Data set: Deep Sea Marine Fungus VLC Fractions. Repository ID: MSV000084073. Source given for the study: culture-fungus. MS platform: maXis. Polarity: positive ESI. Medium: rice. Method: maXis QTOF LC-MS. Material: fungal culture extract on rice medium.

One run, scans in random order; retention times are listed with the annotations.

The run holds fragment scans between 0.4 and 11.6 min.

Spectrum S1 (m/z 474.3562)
474.357=100 "C29H48NO4+ precursor"
151.075=94 "C9H11O2+"
324.289=51 "C20H38NO2+"
306.278=20 "C20H36NO+"
165.090=19 "C10H13O2+"
310.274=18 "C19H36NO2+"
325.292=12
187.060=11
292.262=7 "C19H34NO+"
152.079=6
123.081=6 "C8H11O+"
471.284=6
307.282=6
311.276=6
95.085=6 "C7H11+"
119.085=5 "C9H11+"
335.255=4
107.085=4 "C8H11+"
105.070=3
127.039=3
137.095=3
109.100=2
Call: Composition C29H48NO4+; not identified further. Confidence 0.99. Retention 5.9 min.

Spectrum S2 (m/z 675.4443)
375.325=100 "C25H43O2+"
237.221=59 "C16H29O+"
675.444=55 "C39H63O9+ precursor"
107.085=51 "C8H11+"
219.210=47 "C16H27+"
109.101=46 "C8H13+"
343.299=45 "C24H39O+"
95.085=43 "C7H11+"
123.116=41 "C9H15+"
357.314=40 "C25H41O+"
325.288=38 "C24H37+"
607.331=34
195.065=31 "C10H11O4+"
376.328=28
119.085=27 "C9H11+"
135.116=26 "C10H15+"
657.434=25 "C39H61O8+"
97.101=25 "C7H13+"
149.132=24 "C11H17+"
121.064=23 "C8H9O+"
121.101=22 "C9H13+"
111.080=22 "C7H11O+"
Call: Composition C39H63O9+; not identified further. Confidence 0.99. Retention 8.2 min.

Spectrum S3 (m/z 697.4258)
697.426=100 "C39H62NaO9+ precursor"
322.101=30 "C14H19NaO7+•"
304.090=10 "C14H17NaO6+•"
218.054=9 "C10H11NaO4+•"
189.051=8 "C9H10NaO3+"
331.223=5 "C19H32NaO3+"
323.104=5
156.039=4
217.046=4 "C10H10NaO4+"
97.026=3 "C3H6NaO2+"
127.036=3 "C4H8NaO3+"
348.286=2
294.106=2
607.330=2
98.033=2
176.043=2
679.416=2 "C39H60NaO8+"
593.381=2
305.094=2
138.028=2
219.058=2
332.226=2
Call: Composition C39H62NaO9+; not identified further. This ion alone may not settle the call. Confidence 0.97. Retention 8.2 min.

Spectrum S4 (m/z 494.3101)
476.299=100 "C27H42NO6+"
494.309=44 "C27H44NO7+ precursor"
477.302=30
179.033=23
196.060=22 "C9H10NO4+"
220.060=17 "C11H10NO4+"
458.289=15 "C27H40NO5+"
222.075=12 "C11H12NO4+"
238.071=12 "C11H12NO5+"
194.044=11 "C9H8NO4+"
208.060=11 "C10H10NO4+"
492.340=11
195.029=10 "C9H7O5+"
151.038=10 "C8H7O3+"
181.049=8
478.306=7
250.070=6 "C12H12NO5+"
197.043=5 "C9H9O5+"
153.054=5 "C8H9O3+"
204.064=5 "C11H10NO3+"
459.292=4
221.066=4
Call: Precursor ion composition C27H44NO7+; no structure assigned. Retention 7.5 min.

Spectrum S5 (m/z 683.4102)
683.410=100 "C38H60NaO9+ precursor"
322.102=27 "C14H19NaO7+•"
304.091=11 "C14H17NaO6+•"
218.054=10 "C10H11NaO4+•"
189.052=9 "C9H10NaO3+"
323.107=7
156.039=5
305.097=4
217.047=4 "C10H10NaO4+"
127.036=3 "C4H8NaO3+"
219.061=3
97.025=2 "C3H6NaO2+"
294.107=2
665.401=2 "C38H58NaO8+"
579.364=2 "C34H52NaO6+"
138.028=2
98.033=2
176.044=1
275.088=1 "C13H16NaO5+"
128.044=1
287.088=1
324.110=1
Call: C38H60NaO9+; most likely C38H60O9 as [M+Na]+. No structure assigned. Class: Prenol lipids. Confidence 0.99. Retention 7.5 min.

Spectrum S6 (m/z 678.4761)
678.477=100 "C35H68NO11+ precursor"
661.450=31 "C35H65O11+"
541.334=17
133.085=14 "C6H13O3+"
662.453=13
121.064=8 "C8H9O+"
177.111=7 "C8H17O4+"
291.232=7
247.205=6 "C17H27O+"
291.050=4
542.338=4
147.080=4 "C10H11O+"
663.458=3
335.257=3 "C21H35O3+"
119.085=3 "C9H11+"
131.070=3 "C6H11O3+"
221.138=3 "C10H21O5+"
535.310=2 "C26H47O11+"
135.080=2 "C9H11O+"
617.425=2 "C33H61O10+"
165.091=2 "C10H13O2+"
163.111=2 "C11H15O+"
Call: C35H68NO11+; most likely C35H64O11 as [M+NH4]+. No structure assigned. Class: Phenol ethers. Confidence 0.74. Retention 7.4 min.
Ranked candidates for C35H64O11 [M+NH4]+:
  CCCCCCCCCc1ccc(OCCOCCOCCOCCOCCOCCOCCOCCOCCOCCO)cc1, p=0.45
  CCCCCCCCCc1ccccc1OCCOCCOCCOCCOCCOCCOCCOCCOCCOCCO, p=0.10
  something else, p=0.45

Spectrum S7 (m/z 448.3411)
280.263=100 "C18H34NO+"
298.273=44 "C18H36NO2+"
151.075=34 "C9H11O2+"
281.267=19
95.085=9 "C7H11+"
299.277=9
448.340=8 "C27H46NO4+ precursor"
107.085=6 "C8H11+"
109.101=6 "C8H13+"
279.231=5 "C18H31O2+"
263.237=4
313.274=4
245.226=3
105.069=3
111.117=3
262.253=2
97.101=2
123.116=2
152.077=2
149.131=2
119.085=2
445.111=2
Call: Precursor ion composition C27H46NO4+; no structure assigned. Retention 5.9 min.

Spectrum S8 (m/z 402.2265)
249.148=100 "C15H21O3+"
136.075=96 "C8H10NO+"
366.206=57 "C23H28NO3+"
384.216=36 "C23H30NO4+"
134.060=25 "C8H8NO+"
107.049=21 "C7H7O+"
181.158=19 "C12H21O+"
121.101=18 "C9H13+"
119.049=16 "C8H7O+"
356.222=16 "C22H30NO3+"
231.137=16 "C15H19O2+"
95.085=16 "C7H11+"
107.085=16 "C8H11+"
367.209=14
111.080=14 "C7H11O+"
283.262=14
298.143=13 "C18H20NO3+"
163.147=13 "C12H19+"
250.152=12
262.180=12 "C16H24NO2+"
123.116=11 "C9H15+"
126.018=11 "C5H4NO3+"
Call: Composition C23H32NO5+; not identified further. Confidence 1.00. Retention 6.3 min.

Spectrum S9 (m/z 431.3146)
277.143=100 "C16H21O4+"
193.085=38 "C11H13O3+"
125.023=34 "C6H5O3+"
177.127=32 "C12H17O+"
428.251=32
431.315=32 "C27H43O4+ precursor"
109.101=28 "C8H13+"
233.117=27 "C14H17O3+"
137.059=25 "C8H9O2+"
427.246=25
109.064=23 "C7H9O+"
278.146=22
429.256=17
95.085=16 "C7H11+"
155.070=16 "C8H11O3+"
259.133=15
249.148=15 "C15H21O3+"
413.304=11 "C27H41O3+"
195.101=11 "C11H15O3+"
107.085=9 "C8H11+"
207.101=9 "C12H15O3+"
167.070=8 "C9H11O3+"
Call: Precursor ion composition C27H43O4+; no structure assigned. Retention 8.3 min.

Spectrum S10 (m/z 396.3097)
128.070=100 "C6H10NO2+"
396.310=56 "C23H42NO4+ precursor"
378.299=35 "C23H40NO3+"
140.070=23 "C7H10NO2+"
393.260=15
154.049=12 "C7H8NO3+"
379.302=8
172.060=7 "C7H10NO4+"
126.054=6 "C6H8NO2+"
129.073=6
97.028=5 "C5H5O2+"
360.288=5 "C23H38NO2+"
394.262=4
95.085=3
112.075=3
110.060=3
154.086=2
Call: Composition C23H42NO4+; not identified further. Confidence 1.00. Retention 6.8 min.

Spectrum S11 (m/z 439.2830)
439.282=100 "C28H39O4+ precursor"
137.059=55 "C8H9O2+"
435.269=51
421.273=36 "C28H37O3+"
123.116=35 "C9H15+"
436.274=32
109.065=28 "C7H9O+"
107.085=26 "C8H11+"
163.148=24 "C12H19+"
121.101=20 "C9H13+"
105.069=19 "C8H9+"
95.085=17 "C7H11+"
319.193=15
437.322=13
437.288=13
422.276=12
369.206=12
128.071=12
343.190=11 "C21H27O4+"
437.233=11
189.127=10 "C13H17O+"
131.085=10 "C10H11+"
Call: Composition C28H39O4+; not identified further. Confidence 0.94. Retention 7.9 min.

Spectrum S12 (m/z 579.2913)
301.140=100 "C16H22NaO4+"
302.144=16
303.146=2
Call: Composition C32H44NaO8+; not identified further. Confidence 0.91. Retention 7.1 min.

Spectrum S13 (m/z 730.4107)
730.412=100 "C38H61NNaO11+ precursor"
568.359=24 "C32H51NNaO6+"
396.311=13 "C23H42NO4+"
140.070=10 "C7H10NO2+"
128.070=9 "C6H10NO2+"
569.363=9
580.344=7 "C29H51NNaO9+"
337.177=6 "C20H26NaO3+"
453.281=5 "C23H42NaO7+"
300.120=4 "C15H19NNaO4+"
278.139=4
397.314=3
418.292=3 "C23H41NNaO4+"
546.377=3 "C32H52NO6+"
581.348=2
547.381=2
154.049=2 "C7H8NO3+"
728.264=2
610.369=2 "C34H53NNaO7+"
378.301=1
279.141=1
591.347=1 "C31H52NaO9+"
Call: C38H61NNaO11+; most likely C38H61NO11 as [M+Na]+. No structure assigned. Confidence 0.95. Retention 6.1 min.

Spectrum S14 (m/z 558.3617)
396.310=100 "C23H42NO4+"
128.070=42 "C6H10NO2+"
397.313=24
140.070=17 "C7H10NO2+"
154.050=16 "C7H8NO3+"
378.299=9 "C23H40NO3+"
172.060=7 "C7H10NO4+"
126.054=5 "C6H8NO2+"
394.294=5 "C23H40NO4+"
398.316=4
379.303=3
97.028=3
129.073=3
154.086=3
555.314=2
513.114=2
168.102=2
541.110=2
95.085=2
Call: C29H52NO9+; most likely C29H51NO9 as [M+H]+. No structure assigned. Class: Fatty Acyls. Confidence 0.99. Retention 6.1 min.
Ranked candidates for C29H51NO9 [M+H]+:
  Epicoccamide, CC(CCCCCCCCCCCCCCOC1OC(CO)C(O)C(O)C1O)C(O)=C1C(=O)C(C)N(C)C1=O, p=0.30
  something else, p=0.70

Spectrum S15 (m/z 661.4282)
229.085=100 "C14H13O3+"
247.096=79 "C14H15O4+"
283.117=69 "C14H19O6+"
197.080=68 "C10H13O4+"
301.127=66 "C14H21O7+"
661.428=56 "C38H61O9+ precursor"
265.106=45 "C14H17O5+"
343.298=44 "C24H39O+"
195.065=36 "C10H11O4+"
643.418=36 "C38H59O8+"
95.085=33 "C7H11+"
107.085=32 "C8H11+"
149.059=31 "C9H9O2+"
167.070=31 "C9H11O3+"
539.371=31 "C34H51O5+"
147.044=28 "C9H7O2+"
121.064=27 "C8H9O+"
109.101=27 "C8H13+"
187.147=27 "C14H19+"
303.159=27 "C18H23O4+"
361.308=25 "C24H41O2+"
201.090=21 "C13H13O2+"
Call: C38H61O9+; most likely C38H60O9 as [M+H]+. No structure assigned. Class: Prenol lipids. Confidence 0.98. Retention 7.5 min.

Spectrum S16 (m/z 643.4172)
643.418=100 "C38H59O8+ precursor"
407.205=59 "C22H31O7+"
625.407=55 "C38H57O7+"
265.106=47 "C14H17O5+"
303.158=47 "C18H23O4+"
607.398=43 "C38H55O6+"
149.059=27 "C9H9O2+"
521.361=27 "C34H49O4+"
389.195=26 "C22H29O6+"
626.411=25
167.069=25 "C9H11O3+"
121.064=23 "C8H9O+"
608.400=23
539.371=23 "C34H51O5+"
107.085=23 "C8H11+"
283.117=23 "C14H19O6+"
396.311=22
109.028=22 "C6H5O2+"
247.081=21 "C10H15O7+"
95.085=18 "C7H11+"
333.239=18
133.101=16 "C10H13+"
Call: Composition C38H59O8+; not identified further. Class: Prenol lipids. Confidence 0.98. Retention 8.0 min.
